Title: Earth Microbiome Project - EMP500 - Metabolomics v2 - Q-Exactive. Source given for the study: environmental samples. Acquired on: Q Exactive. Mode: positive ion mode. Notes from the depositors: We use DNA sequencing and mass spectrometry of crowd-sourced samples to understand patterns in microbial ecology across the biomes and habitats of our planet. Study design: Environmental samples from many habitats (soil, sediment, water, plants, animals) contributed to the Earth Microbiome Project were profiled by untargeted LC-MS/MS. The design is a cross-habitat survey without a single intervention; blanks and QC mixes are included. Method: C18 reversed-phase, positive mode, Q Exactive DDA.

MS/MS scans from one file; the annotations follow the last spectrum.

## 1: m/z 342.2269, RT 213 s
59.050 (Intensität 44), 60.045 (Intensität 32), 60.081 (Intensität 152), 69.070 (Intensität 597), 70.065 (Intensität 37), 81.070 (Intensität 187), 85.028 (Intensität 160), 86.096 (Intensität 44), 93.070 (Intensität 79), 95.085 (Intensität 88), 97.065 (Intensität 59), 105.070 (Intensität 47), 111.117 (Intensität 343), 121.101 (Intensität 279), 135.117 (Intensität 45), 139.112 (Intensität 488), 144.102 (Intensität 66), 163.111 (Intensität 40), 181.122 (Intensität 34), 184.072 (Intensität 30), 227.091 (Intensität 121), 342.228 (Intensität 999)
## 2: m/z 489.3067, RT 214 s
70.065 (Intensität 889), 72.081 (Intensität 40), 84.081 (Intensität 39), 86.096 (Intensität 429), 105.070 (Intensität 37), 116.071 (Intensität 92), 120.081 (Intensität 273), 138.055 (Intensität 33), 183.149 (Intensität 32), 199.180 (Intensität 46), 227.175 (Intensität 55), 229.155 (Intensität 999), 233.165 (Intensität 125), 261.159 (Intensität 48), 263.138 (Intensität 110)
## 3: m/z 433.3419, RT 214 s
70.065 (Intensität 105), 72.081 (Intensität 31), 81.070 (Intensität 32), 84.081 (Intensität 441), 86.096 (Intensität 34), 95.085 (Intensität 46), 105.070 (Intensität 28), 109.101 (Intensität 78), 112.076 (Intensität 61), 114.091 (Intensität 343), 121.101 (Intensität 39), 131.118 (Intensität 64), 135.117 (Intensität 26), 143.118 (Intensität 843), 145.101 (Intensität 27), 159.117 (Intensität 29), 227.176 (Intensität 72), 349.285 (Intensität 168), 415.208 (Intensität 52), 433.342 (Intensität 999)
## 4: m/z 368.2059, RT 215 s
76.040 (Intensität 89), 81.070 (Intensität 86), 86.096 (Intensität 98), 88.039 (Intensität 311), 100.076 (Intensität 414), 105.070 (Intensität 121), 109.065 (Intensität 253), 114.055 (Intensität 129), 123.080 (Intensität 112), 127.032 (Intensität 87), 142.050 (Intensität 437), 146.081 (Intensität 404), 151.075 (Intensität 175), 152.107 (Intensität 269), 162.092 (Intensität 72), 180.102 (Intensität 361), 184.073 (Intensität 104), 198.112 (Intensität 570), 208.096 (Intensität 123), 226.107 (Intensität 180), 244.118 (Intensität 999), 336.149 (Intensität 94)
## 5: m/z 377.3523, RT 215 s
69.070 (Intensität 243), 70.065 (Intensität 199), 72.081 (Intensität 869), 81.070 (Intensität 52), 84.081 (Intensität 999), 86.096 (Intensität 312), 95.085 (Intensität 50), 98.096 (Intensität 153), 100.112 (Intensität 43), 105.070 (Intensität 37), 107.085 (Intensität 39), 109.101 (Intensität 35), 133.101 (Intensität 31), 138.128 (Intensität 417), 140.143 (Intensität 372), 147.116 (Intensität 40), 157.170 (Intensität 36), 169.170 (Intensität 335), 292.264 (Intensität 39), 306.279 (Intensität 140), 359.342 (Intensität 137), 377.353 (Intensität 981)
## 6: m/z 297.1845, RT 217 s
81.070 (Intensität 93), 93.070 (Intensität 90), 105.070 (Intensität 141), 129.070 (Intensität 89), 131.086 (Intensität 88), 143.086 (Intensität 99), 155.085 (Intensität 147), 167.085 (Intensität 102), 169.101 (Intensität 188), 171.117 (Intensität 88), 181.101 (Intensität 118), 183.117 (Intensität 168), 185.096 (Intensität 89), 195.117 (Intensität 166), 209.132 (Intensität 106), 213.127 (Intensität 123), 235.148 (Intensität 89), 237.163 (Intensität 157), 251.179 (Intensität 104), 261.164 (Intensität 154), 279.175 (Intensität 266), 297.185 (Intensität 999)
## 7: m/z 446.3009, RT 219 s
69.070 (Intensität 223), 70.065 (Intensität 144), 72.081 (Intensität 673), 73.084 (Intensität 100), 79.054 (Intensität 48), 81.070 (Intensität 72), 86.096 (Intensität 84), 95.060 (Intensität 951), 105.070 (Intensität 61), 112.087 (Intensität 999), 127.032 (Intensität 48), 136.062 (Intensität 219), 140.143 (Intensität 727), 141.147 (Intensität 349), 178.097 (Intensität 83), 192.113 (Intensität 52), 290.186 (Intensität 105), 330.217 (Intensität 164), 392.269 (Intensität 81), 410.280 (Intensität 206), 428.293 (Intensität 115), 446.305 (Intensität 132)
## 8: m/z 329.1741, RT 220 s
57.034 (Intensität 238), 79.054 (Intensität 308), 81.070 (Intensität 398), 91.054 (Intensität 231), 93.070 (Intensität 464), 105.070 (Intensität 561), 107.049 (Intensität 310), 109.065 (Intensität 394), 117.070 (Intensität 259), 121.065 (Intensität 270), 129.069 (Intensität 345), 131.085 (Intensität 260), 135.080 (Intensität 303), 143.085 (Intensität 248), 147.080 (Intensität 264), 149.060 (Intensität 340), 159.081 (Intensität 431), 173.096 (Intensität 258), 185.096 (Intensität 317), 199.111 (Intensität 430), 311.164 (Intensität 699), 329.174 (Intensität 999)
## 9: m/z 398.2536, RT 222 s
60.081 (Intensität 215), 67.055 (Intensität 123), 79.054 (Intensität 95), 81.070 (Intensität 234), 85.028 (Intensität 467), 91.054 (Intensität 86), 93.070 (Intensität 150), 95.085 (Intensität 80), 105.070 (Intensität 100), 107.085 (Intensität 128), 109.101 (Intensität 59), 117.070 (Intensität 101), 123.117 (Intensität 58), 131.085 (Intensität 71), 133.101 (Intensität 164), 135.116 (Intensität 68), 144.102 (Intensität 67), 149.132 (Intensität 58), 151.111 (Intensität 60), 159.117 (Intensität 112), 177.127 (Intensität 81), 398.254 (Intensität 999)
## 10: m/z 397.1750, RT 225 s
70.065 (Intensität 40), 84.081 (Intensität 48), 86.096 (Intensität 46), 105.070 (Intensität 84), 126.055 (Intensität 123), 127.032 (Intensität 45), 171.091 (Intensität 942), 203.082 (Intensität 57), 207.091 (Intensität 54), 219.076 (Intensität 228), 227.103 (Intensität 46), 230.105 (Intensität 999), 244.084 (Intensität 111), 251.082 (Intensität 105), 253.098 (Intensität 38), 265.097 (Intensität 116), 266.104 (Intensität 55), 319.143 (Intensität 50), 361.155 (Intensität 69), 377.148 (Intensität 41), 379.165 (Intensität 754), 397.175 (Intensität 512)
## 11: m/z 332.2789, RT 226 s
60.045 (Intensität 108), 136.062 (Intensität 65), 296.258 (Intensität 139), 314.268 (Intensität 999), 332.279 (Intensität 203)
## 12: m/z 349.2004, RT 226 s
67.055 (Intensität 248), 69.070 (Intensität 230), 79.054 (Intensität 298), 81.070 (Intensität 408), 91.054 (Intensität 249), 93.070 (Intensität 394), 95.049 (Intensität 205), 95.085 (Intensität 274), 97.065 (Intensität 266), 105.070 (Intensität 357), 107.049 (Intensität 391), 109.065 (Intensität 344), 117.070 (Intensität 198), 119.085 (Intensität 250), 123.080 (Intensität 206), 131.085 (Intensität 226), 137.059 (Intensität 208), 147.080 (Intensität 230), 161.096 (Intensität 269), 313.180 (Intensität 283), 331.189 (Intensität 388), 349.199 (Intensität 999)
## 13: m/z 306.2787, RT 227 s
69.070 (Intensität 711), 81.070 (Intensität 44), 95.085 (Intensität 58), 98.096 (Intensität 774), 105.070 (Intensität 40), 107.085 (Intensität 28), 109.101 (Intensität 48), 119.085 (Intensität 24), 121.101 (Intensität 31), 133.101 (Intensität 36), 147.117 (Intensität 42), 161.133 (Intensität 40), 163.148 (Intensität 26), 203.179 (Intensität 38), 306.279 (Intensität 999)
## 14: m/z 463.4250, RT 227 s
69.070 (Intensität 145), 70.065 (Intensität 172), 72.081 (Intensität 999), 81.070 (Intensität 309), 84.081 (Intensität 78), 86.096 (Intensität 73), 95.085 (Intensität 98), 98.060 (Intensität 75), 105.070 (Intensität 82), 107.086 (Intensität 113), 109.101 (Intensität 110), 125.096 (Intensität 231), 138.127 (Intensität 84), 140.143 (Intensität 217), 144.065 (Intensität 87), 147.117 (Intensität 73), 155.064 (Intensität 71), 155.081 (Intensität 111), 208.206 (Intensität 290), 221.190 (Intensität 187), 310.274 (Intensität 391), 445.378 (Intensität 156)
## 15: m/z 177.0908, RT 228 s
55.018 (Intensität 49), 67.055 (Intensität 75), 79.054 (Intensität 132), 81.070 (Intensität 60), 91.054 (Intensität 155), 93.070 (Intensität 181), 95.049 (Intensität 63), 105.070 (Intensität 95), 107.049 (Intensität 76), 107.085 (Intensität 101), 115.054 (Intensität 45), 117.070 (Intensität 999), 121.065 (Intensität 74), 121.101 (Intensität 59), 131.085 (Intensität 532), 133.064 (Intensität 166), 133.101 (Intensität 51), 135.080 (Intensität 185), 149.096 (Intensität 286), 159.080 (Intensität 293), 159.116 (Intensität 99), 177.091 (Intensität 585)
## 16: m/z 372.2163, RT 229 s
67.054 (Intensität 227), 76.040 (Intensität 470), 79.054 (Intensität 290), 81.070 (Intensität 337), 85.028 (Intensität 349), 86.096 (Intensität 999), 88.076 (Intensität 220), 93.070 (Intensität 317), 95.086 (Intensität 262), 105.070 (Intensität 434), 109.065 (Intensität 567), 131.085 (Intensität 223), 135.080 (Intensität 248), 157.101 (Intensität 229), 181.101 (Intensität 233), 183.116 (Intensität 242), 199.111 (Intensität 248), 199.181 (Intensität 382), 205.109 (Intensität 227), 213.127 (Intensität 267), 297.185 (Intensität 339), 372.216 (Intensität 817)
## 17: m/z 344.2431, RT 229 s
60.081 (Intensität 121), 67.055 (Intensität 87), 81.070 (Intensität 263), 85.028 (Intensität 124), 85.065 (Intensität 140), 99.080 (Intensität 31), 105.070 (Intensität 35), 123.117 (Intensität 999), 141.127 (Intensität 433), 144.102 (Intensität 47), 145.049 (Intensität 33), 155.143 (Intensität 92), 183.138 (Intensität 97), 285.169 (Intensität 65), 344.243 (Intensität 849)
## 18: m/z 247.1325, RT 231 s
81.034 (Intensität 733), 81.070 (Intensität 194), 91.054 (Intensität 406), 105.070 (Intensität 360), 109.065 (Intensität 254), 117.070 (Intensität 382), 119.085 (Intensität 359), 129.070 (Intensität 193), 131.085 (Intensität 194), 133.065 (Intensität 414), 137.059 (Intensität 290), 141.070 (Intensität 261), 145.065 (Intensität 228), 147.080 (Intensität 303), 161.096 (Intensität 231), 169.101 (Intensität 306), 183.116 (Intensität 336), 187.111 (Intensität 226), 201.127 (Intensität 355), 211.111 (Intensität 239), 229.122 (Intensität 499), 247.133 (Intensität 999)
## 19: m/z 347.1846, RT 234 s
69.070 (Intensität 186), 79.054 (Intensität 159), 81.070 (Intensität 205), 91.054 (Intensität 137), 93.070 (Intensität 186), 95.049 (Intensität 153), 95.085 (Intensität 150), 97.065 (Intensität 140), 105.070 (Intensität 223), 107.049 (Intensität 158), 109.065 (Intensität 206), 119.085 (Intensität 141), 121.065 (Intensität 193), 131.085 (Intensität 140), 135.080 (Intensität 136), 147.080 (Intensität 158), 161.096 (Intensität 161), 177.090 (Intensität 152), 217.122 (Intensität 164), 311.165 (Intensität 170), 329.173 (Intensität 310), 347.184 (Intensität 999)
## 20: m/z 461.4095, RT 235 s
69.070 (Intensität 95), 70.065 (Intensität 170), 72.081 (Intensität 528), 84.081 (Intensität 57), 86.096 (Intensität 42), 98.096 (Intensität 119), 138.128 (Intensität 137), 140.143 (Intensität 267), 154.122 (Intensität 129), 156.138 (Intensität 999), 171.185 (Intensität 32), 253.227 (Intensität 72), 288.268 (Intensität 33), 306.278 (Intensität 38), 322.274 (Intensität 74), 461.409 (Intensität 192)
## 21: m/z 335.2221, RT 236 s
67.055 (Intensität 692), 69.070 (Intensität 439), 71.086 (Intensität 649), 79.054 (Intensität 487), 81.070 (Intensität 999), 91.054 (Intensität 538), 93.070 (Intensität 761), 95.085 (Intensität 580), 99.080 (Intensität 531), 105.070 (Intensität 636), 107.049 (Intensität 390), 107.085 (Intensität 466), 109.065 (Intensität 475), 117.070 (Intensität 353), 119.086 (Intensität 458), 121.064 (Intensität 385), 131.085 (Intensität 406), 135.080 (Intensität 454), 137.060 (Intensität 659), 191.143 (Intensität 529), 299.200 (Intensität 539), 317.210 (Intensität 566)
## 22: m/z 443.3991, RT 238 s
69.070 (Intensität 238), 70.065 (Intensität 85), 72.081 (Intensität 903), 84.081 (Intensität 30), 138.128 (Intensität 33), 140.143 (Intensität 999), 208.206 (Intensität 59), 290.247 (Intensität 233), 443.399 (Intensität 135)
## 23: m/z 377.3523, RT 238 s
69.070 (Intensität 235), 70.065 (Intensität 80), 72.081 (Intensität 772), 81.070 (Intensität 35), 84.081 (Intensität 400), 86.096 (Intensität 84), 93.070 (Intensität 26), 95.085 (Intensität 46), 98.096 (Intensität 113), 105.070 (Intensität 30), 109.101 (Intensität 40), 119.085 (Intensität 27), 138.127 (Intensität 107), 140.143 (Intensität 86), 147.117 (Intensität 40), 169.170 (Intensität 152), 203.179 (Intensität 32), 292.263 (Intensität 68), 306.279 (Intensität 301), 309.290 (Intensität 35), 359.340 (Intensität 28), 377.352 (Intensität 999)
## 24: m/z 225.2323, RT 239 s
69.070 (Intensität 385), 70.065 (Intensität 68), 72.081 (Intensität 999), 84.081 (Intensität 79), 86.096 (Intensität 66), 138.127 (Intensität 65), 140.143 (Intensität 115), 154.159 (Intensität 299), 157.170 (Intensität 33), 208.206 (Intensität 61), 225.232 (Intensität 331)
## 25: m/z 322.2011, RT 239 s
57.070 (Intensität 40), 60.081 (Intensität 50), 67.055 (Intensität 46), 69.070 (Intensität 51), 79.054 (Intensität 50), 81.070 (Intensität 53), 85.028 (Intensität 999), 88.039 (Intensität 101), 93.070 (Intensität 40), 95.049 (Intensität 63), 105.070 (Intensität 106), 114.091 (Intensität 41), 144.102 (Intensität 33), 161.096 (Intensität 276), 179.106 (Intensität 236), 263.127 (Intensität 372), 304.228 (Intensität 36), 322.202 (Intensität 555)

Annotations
1 (342.2269): Composition C18H32NO5+; not identified further.
Peak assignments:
  m/z 342.228 precursor
  m/z 227.091 C11H15O5+ (loss of C7H17N)
  m/z 181.122 C11H17O2+ (loss of C7H15NO3)
  m/z 163.111 C11H15O+ (loss of C7H17NO4)
  m/z 144.102 C7H14NO2+ (loss of C11H18O3)
  m/z 139.112 C9H15O+
  m/z 135.117 C10H15+
  m/z 121.101 C9H13+
  m/z 111.117 C8H15+
  m/z 105.070 C8H9+
  m/z 97.065 C6H9O+
  m/z 95.085 C7H11+
  m/z 93.070 C7H9+
  m/z 86.096 C5H12N+
  m/z 85.028 C4H5O2+
  m/z 81.070 C6H9+
  m/z 70.065 C4H8N+
  m/z 69.070 C5H9+
  m/z 60.081 C3H10N+
  m/z 60.045 C2H6NO+
  m/z 59.050 C3H7O+
2 (489.3067): Composition C26H41N4O5+; not identified further.
Peak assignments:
  m/z 263.138 C14H19N2O3+
  m/z 261.159 C15H21N2O2+
  m/z 233.165 C14H21N2O+
  m/z 229.155 C11H21N2O3+
  m/z 227.175 C12H23N2O2+
  m/z 199.180 C11H23N2O+
  m/z 120.081 C8H10N+
  m/z 116.071 C5H10NO2+
  m/z 86.096 C5H12N+
  m/z 70.065 C4H8N+
3 (433.3419): Tentative composition C26H45N2O3+.
Peak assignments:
  m/z 433.342 precursor
  m/z 349.285 C21H37N2O2+ (loss of C5H8O)
  m/z 227.176 C12H23N2O2+
  m/z 143.118 C7H15N2O+
  m/z 131.118 C6H15N2O+
  m/z 121.101 C9H13+
  m/z 114.091 C6H12NO+
  m/z 112.076 C6H10NO+
  m/z 109.101 C8H13+
  m/z 95.085 C7H11+
  m/z 86.096 C5H12N+
  m/z 84.081 C5H10N+
  m/z 70.065 C4H8N+
4 (368.2059): Composition C19H30NO6+; not identified further.
Peak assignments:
  m/z 244.118 C11H18NO5+ (loss of C8H12O)
  m/z 226.107 C11H16NO4+ (loss of C8H14O2)
  m/z 208.096 C11H14NO3+ (loss of C8H16O3)
  m/z 198.112 C10H16NO3+ (loss of C9H14O3)
  m/z 184.073 C9H12O4+•
  m/z 180.102 C10H14NO2+ (loss of C9H16O4)
  m/z 162.092 C10H12NO+
  m/z 152.107 C9H14NO+
  m/z 151.075 C9H11O2+
  m/z 146.081 C6H12NO3+
  m/z 142.050 C6H8NO3+
  m/z 123.080 C8H11O+
  m/z 114.055 C5H8NO2+
  m/z 109.065 C7H9O+
  m/z 105.070 C8H9+
  m/z 100.076 C5H10NO+
  m/z 88.039 C3H6NO2+
  m/z 86.096 C5H12N+
  m/z 81.070 C6H9+
  m/z 76.040 C2H6NO2+
5 (377.3523): Ion C24H45N2O+, likely [M+H]+ of C24H44N2O; structure open.
Peak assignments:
  m/z 377.353 precursor
  m/z 359.342 C24H43N2+ (loss of H2O)
  m/z 306.279 C20H36NO+ (loss of C4H9N)
  m/z 169.170 C10H21N2+
  m/z 140.143 C9H18N+
  m/z 138.128 C9H16N+
  m/z 100.112 C6H14N+
  m/z 98.096 C6H12N+
  m/z 95.085 C7H11+
  m/z 86.096 C5H12N+
  m/z 84.081 C5H10N+
  m/z 81.070 C6H9+
  m/z 72.081 C4H10N+
  m/z 70.065 C4H8N+
  m/z 69.070 C5H9+
6 (297.1845): Formula only (level 4): ion C20H25O2+; adduct uncertain.
Peak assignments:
  m/z 297.185 precursor
  m/z 279.175 C20H23O+ (loss of H2O)
  m/z 261.164 C20H21+ (loss of 2 H2O)
  m/z 251.179 C19H23+ (loss of CH2O2)
  m/z 237.163 C18H21+ (loss of C2H4O2)
  m/z 235.148 C18H19+ (loss of C2H6O2)
  m/z 213.127 C15H17O+ (loss of C5H8O)
  m/z 209.132 C16H17+ (loss of C4H8O2)
  m/z 195.117 C15H15+ (loss of C5H10O2)
  m/z 185.096 C13H13O+ (loss of C7H12O)
  m/z 183.117 C14H15+ (loss of C6H10O2)
  m/z 181.101 C14H13+ (loss of C6H12O2)
  m/z 171.117 C13H15+ (loss of C7H10O2)
  m/z 169.101 C13H13+ (loss of C7H12O2)
  m/z 167.085 C13H11+ (loss of C7H14O2)
  m/z 155.085 C12H11+ (loss of C8H14O2)
  m/z 143.086 C11H11+ (loss of C9H14O2)
  m/z 129.070 C10H9+ (loss of C10H16O2)
  m/z 105.070 C8H9+ (loss of C12H16O2)
  m/z 93.070 C7H9+
  m/z 81.070 C6H9+
7 (446.3009): Formula only (level 4): C25H39N3O4, [M+H]+.
Peak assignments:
  m/z 446.305 precursor
  m/z 410.280 C25H36N3O2+ (loss of 2 H2O)
  m/z 392.269 C25H34N3O+ (loss of 3 H2O)
  m/z 330.217 C19H28N3O2+ (loss of C6H12O2)
  m/z 290.186 C16H24N3O2+ (loss of C9H16O2)
  m/z 192.113 C10H14N3O+
  m/z 178.097 C9H12N3O+
  m/z 140.143 C9H18N+
  m/z 112.087 C5H10N3+
  m/z 105.070 C8H9+
  m/z 95.060 C5H7N2+
  m/z 86.096 C5H12N+
  m/z 81.070 C6H9+
  m/z 79.054 C6H7+
  m/z 72.081 C4H10N+
  m/z 70.065 C4H8N+
  m/z 69.070 C5H9+
8 (329.1741): Composition C20H25O4+; not identified further.
Peak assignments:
  m/z 329.174 precursor
  m/z 311.164 C20H23O3+ (loss of H2O)
  m/z 199.111 C14H15O+ (loss of C6H10O3)
  m/z 185.096 C13H13O+ (loss of C7H12O3)
  m/z 173.096 C12H13O+ (loss of C8H12O3)
  m/z 159.081 C11H11O+ (loss of C9H14O3)
  m/z 149.060 C9H9O2+ (loss of C11H16O2)
  m/z 147.080 C10H11O+ (loss of C10H14O3)
  m/z 143.085 C11H11+ (loss of C9H14O4)
  m/z 135.080 C9H11O+ (loss of C11H14O3)
  m/z 129.069 C10H9+
  m/z 121.065 C8H9O+
  m/z 117.070 C9H9+
  m/z 109.065 C7H9O+
  m/z 107.049 C7H7O+
  m/z 105.070 C8H9+
  m/z 93.070 C7H9+
  m/z 91.054 C7H7+
  m/z 81.070 C6H9+
  m/z 79.054 C6H7+
  m/z 57.034 C3H5O+
9 (398.2536): Level 3: CAR 14:3;O2 | C21H35NO6 | [M+H]+.
Peak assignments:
  m/z 398.254 precursor
  m/z 177.127 C12H17O+
  m/z 159.117 C12H15+
  m/z 151.111 C10H15O+
  m/z 149.132 C11H17+
  m/z 144.102 C7H14NO2+
  m/z 135.116 C10H15+
  m/z 133.101 C10H13+
  m/z 123.117 C9H15+
  m/z 117.070 C9H9+
  m/z 109.101 C8H13+
  m/z 107.085 C8H11+
  m/z 105.070 C8H9+
  m/z 95.085 C7H11+
  m/z 93.070 C7H9+
  m/z 91.054 C7H7+
  m/z 85.028 C4H5O2+
  m/z 81.070 C6H9+
  m/z 79.054 C6H7+
  m/z 67.055 C5H7+
  m/z 60.081 C3H10N+
10 (397.1750): Tentative composition C22H25N2O5+.
Peak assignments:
  m/z 397.175 precursor
  m/z 379.165 C22H23N2O4+ (loss of H2O)
  m/z 361.155 C22H21N2O3+ (loss of 2 H2O)
  m/z 319.143 C20H19N2O2+ (loss of C2H6O3)
  m/z 265.097 C16H13N2O2+ (loss of C6H12O3)
  m/z 251.082 C15H11N2O2+ (loss of C7H14O3)
  m/z 244.084 C13H12N2O3+•
  m/z 230.105 C13H14N2O2+•
  m/z 227.103 C10H15N2O4+ (loss of C12H10O)
  m/z 219.076 C11H11N2O3+ (loss of C11H14O2)
  m/z 207.091 C14H11N2+ (loss of C8H14O5)
  m/z 203.082 C11H11N2O2+ (loss of C11H14O3)
  m/z 171.091 C11H11N2+
  m/z 126.055 C6H8NO2+
  m/z 105.070 C8H9+
  m/z 86.096 C5H12N+
  m/z 84.081 C5H10N+
11 (332.2789): Ion C18H38NO4+, likely [M+H]+ of C18H37NO4; structure open.
Peak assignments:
  m/z 332.279 precursor
  m/z 314.268 C18H36NO3+ (loss of H2O)
  m/z 296.258 C18H34NO2+ (loss of 2 H2O)
  m/z 60.045 C2H6NO+
Possible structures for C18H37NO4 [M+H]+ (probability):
  CCCCCCCCCCCCC(O)C1NC(CO)C(O)C1O: 0.42
  batzellaside A, CCCCCCCCCCC(O)CC1CC(O)C(O)C(CO)N1: 0.03
  something else: 0.55
12 (349.2004): Ion C20H29O5+, likely [M+H]+ of C20H28O5; structure open.
Peak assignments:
  m/z 349.199 precursor
  m/z 313.180 C20H25O3+ (loss of 2 H2O)
  m/z 161.096 C11H13O+ (loss of C9H16O4)
  m/z 147.080 C10H11O+
  m/z 137.059 C8H9O2+
  m/z 123.080 C8H11O+
  m/z 119.085 C9H11+
  m/z 117.070 C9H9+
  m/z 109.065 C7H9O+
  m/z 107.049 C7H7O+
  m/z 105.070 C8H9+
  m/z 97.065 C6H9O+
  m/z 95.085 C7H11+
  m/z 95.049 C6H7O+
  m/z 93.070 C7H9+
  m/z 91.054 C7H7+
  m/z 81.070 C6H9+
  m/z 79.054 C6H7+
  m/z 69.070 C5H9+
  m/z 67.055 C5H7+
13 (306.2787): Composition C20H36NO+; not identified further.
Peak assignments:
  m/z 306.279 precursor
  m/z 203.179 C15H23+ (loss of C5H13NO)
  m/z 161.133 C12H17+ (loss of C8H19NO)
  m/z 147.117 C11H15+ (loss of C9H21NO)
  m/z 133.101 C10H13+ (loss of C10H23NO)
  m/z 121.101 C9H13+ (loss of C11H23NO)
  m/z 109.101 C8H13+ (loss of C12H23NO)
  m/z 105.070 C8H9+
  m/z 98.096 C6H12N+
  m/z 95.085 C7H11+
  m/z 81.070 C6H9+
  m/z 69.070 C5H9+
14 (463.4250): Composition C29H55N2O2+; not identified further.
Peak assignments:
  m/z 310.274 C19H36NO2+ (loss of C10H19N)
  m/z 221.190 C15H25O+
  m/z 208.206 C14H26N+
  m/z 155.081 C7H11N2O2+
  m/z 147.117 C11H15+
  m/z 140.143 C9H18N+
  m/z 138.127 C9H16N+
  m/z 125.096 C8H13O+
  m/z 109.101 C8H13+
  m/z 107.086 C8H11+
  m/z 105.070 C8H9+
  m/z 98.060 C5H8NO+
  m/z 95.085 C7H11+
  m/z 86.096 C5H12N+
  m/z 84.081 C5H10N+
  m/z 81.070 C6H9+
  m/z 72.081 C4H10N+
  m/z 70.065 C4H8N+
  m/z 69.070 C5H9+
15 (177.0908): Composition C11H13O2+; not identified further.
Peak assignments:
  m/z 177.091 precursor
  m/z 159.080 C11H11O+ (loss of H2O)
  m/z 149.096 C10H13O+ (loss of CO)
  m/z 135.080 C9H11O+ (loss of C2H2O)
  m/z 133.101 C10H13+ (loss of CO2)
  m/z 133.064 C9H9O+ (loss of C2H4O)
  m/z 121.101 C9H13+ (loss of C2O2)
  m/z 121.065 C8H9O+ (loss of C3H4O)
  m/z 117.070 C9H9+ (loss of C2H4O2)
  m/z 115.054 C9H7+ (loss of C2H6O2)
  m/z 107.085 C8H11+ (loss of C3H2O2)
  m/z 107.049 C7H7O+ (loss of C4H6O)
  m/z 105.070 C8H9+ (loss of C3H4O2)
  m/z 95.049 C6H7O+ (loss of C5H6O)
  m/z 93.070 C7H9+ (loss of C4H4O2)
  m/z 91.054 C7H7+ (loss of C4H6O2)
  m/z 81.070 C6H9+ (loss of C5H4O2)
  m/z 79.054 C6H7+ (loss of C5H6O2)
  m/z 67.055 C5H7+ (loss of C6H6O2)
  m/z 55.018 C3H3O+ (loss of C8H10O)
16 (372.2163): Tentative composition C22H30NO4+.
Peak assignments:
  m/z 372.216 precursor
  m/z 297.185 C20H25O2+ (loss of C2H5NO2)
  m/z 213.127 C15H17O+ (loss of C7H13NO3)
  m/z 205.109 C12H15NO2+•
  m/z 199.111 C14H15O+ (loss of C8H15NO3)
  m/z 183.116 C14H15+ (loss of C8H15NO4)
  m/z 181.101 C14H13+ (loss of C8H17NO4)
  m/z 157.101 C12H13+
  m/z 135.080 C9H11O+
  m/z 109.065 C7H9O+
  m/z 105.070 C8H9+
  m/z 95.086 C7H11+
  m/z 93.070 C7H9+
  m/z 88.076 C4H10NO+
  m/z 86.096 C5H12N+
  m/z 85.028 C4H5O2+
  m/z 81.070 C6H9+
  m/z 79.054 C6H7+
  m/z 76.040 C2H6NO2+
  m/z 67.054 C5H7+
17 (344.2431): Composition C18H34NO5+; not identified further.
Peak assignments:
  m/z 344.243 precursor
  m/z 285.169 C15H25O5+ (loss of C3H9N)
  m/z 183.138 C11H19O2+ (loss of C7H15NO3)
  m/z 155.143 C10H19O+ (loss of C8H15NO4)
  m/z 144.102 C7H14NO2+
  m/z 141.127 C9H17O+
  m/z 123.117 C9H15+
  m/z 85.065 C5H9O+
  m/z 85.028 C4H5O2+
  m/z 81.070 C6H9+
  m/z 67.055 C5H7+
  m/z 60.081 C3H10N+
18 (247.1325): Composition C15H19O3+; not identified further.
Peak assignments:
  m/z 247.133 precursor
  m/z 229.122 C15H17O2+ (loss of H2O)
  m/z 211.111 C15H15O+ (loss of 2 H2O)
  m/z 201.127 C14H17O+ (loss of CH2O2)
  m/z 187.111 C13H15O+ (loss of C2H4O2)
  m/z 183.116 C14H15+ (loss of CH2O2 + H2O)
  m/z 169.101 C13H13+ (loss of C2H6O3)
  m/z 161.096 C11H13O+ (loss of C4H6O2)
  m/z 147.080 C10H11O+ (loss of C5H8O2)
  m/z 145.065 C10H9O+ (loss of C5H10O2)
  m/z 141.070 C11H9+ (loss of C4H10O3)
  m/z 137.059 C8H9O2+ (loss of C7H10O)
  m/z 133.065 C9H9O+ (loss of C6H10O2)
  m/z 129.070 C10H9+ (loss of C5H10O3)
  m/z 119.085 C9H11+ (loss of C6H8O3)
  m/z 117.070 C9H9+ (loss of C6H10O3)
  m/z 109.065 C7H9O+ (loss of C8H10O2)
  m/z 105.070 C8H9+ (loss of C7H10O3)
  m/z 91.054 C7H7+ (loss of C8H12O3)
  m/z 81.070 C6H9+ (loss of C9H10O3)
  m/z 81.034 C5H5O+ (loss of C10H14O2)
19 (347.1846): Composition C20H27O5+; not identified further.
Peak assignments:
  m/z 347.184 precursor
  m/z 329.173 C20H25O4+ (loss of H2O)
  m/z 217.122 C14H17O2+ (loss of C6H10O3)
  m/z 177.090 C11H13O2+ (loss of C9H14O3)
  m/z 161.096 C11H13O+ (loss of C9H14O4)
  m/z 147.080 C10H11O+
  m/z 135.080 C9H11O+
  m/z 121.065 C8H9O+
  m/z 119.085 C9H11+
  m/z 109.065 C7H9O+
  m/z 107.049 C7H7O+
  m/z 105.070 C8H9+
  m/z 97.065 C6H9O+
  m/z 95.085 C7H11+
  m/z 95.049 C6H7O+
  m/z 93.070 C7H9+
  m/z 91.054 C7H7+
  m/z 81.070 C6H9+
  m/z 79.054 C6H7+
  m/z 69.070 C5H9+
20 (461.4095): Ion C29H53N2O2+, likely [M+H]+ of C29H52N2O2; structure open.
Peak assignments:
  m/z 461.409 precursor
  m/z 322.274 C20H36NO2+ (loss of C9H17N)
  m/z 253.227 C15H29N2O+
  m/z 156.138 C9H18NO+
  m/z 154.122 C9H16NO+
  m/z 140.143 C9H18N+
  m/z 138.128 C9H16N+
  m/z 98.096 C6H12N+
  m/z 86.096 C5H12N+
  m/z 84.081 C5H10N+
  m/z 72.081 C4H10N+
  m/z 70.065 C4H8N+
  m/z 69.070 C5H9+
21 (335.2221): Level 3: C20H30O4 | [M+H]+ | 7-hydroxy-1,4a-dimethyl-9-oxo-7-propan-2-yl-2,3,4,4b,5,6,10,10a-octahydrophenanthrene-1-carboxylic acid or isomer | CC(C)C1(O)C=C2C(=O)CC3C(C)(C(=O)O)CCCC3(C)C2CC1.
Peak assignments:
  m/z 135.080 C9H11O+
  m/z 121.064 C8H9O+
  m/z 119.086 C9H11+
  m/z 117.070 C9H9+
  m/z 109.065 C7H9O+
  m/z 107.085 C8H11+
  m/z 107.049 C7H7O+
  m/z 105.070 C8H9+
  m/z 95.085 C7H11+
  m/z 93.070 C7H9+
  m/z 91.054 C7H7+
  m/z 81.070 C6H9+
  m/z 79.054 C6H7+
  m/z 69.070 C5H9+
  m/z 67.055 C5H7+
22 (443.3991): Ion C29H51N2O+, likely [M+H]+ of C29H50N2O; structure open.
Peak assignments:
  m/z 443.399 precursor
  m/z 290.247 C19H32NO+ (loss of C10H19N)
  m/z 208.206 C14H26N+
  m/z 140.143 C9H18N+
  m/z 72.081 C4H10N+
  m/z 70.065 C4H8N+
  m/z 69.070 C5H9+
Possible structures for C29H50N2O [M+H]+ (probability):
  CC(C)=CCNCCCCN(CC=C(C)C)CC1C(C)=CCC2C(C)(C)C(=O)CCC12C: 0.53
  something else: 0.47
23 (377.3523): Ion C24H45N2O+, likely [M+H]+ of C24H44N2O; structure open.
Peak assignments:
  m/z 377.352 precursor
  m/z 309.290 C19H37N2O+ (loss of C5H8)
  m/z 306.279 C20H36NO+ (loss of C4H9N)
  m/z 292.263 C19H34NO+ (loss of C5H11N)
  m/z 203.179 C15H23+ (loss of C9H22N2O)
  m/z 169.170 C10H21N2+
  m/z 147.117 C11H15+
  m/z 140.143 C9H18N+
  m/z 138.127 C9H16N+
  m/z 109.101 C8H13+
  m/z 98.096 C6H12N+
  m/z 95.085 C7H11+
  m/z 86.096 C5H12N+
  m/z 84.081 C5H10N+
  m/z 81.070 C6H9+
  m/z 72.081 C4H10N+
  m/z 70.065 C4H8N+
  m/z 69.070 C5H9+
24 (225.2323): Ion C14H29N2+, likely [M+H]+ of C14H28N2; structure open.
Peak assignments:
  m/z 225.232 precursor
  m/z 208.206 C14H26N+ (loss of NH3)
  m/z 154.159 C10H20N+ (loss of C4H9N)
  m/z 140.143 C9H18N+ (loss of C5H11N)
  m/z 138.127 C9H16N+ (loss of C5H13N)
  m/z 86.096 C5H12N+ (loss of C9H17N)
  m/z 84.081 C5H10N+ (loss of C9H19N)
  m/z 72.081 C4H10N+ (loss of C10H19N)
  m/z 70.065 C4H8N+ (loss of C10H21N)
  m/z 69.070 C5H9+ (loss of C9H20N2)
25 (322.2011): Level 3: related to the [M]+ ion of Benzoyl-carnitine, C[N+](C)(C)CC(CC(=O)O)OC(=O)c1ccccc1, with +C4H8 (+56.0626 Da). Ion formula C18H28NO4+. Treat the relationship as a lead only.
Peak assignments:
  m/z 322.202 precursor
  m/z 263.127 C15H19O4+ (loss of C3H9N)
  m/z 179.106 C11H15O2+ (loss of C7H13NO2)
  m/z 161.096 C11H13O+ (loss of C7H15NO3)
  m/z 144.102 C7H14NO2+ (loss of C11H14O2)
  m/z 85.028 C4H5O2+
  m/z 60.081 C3H10N+
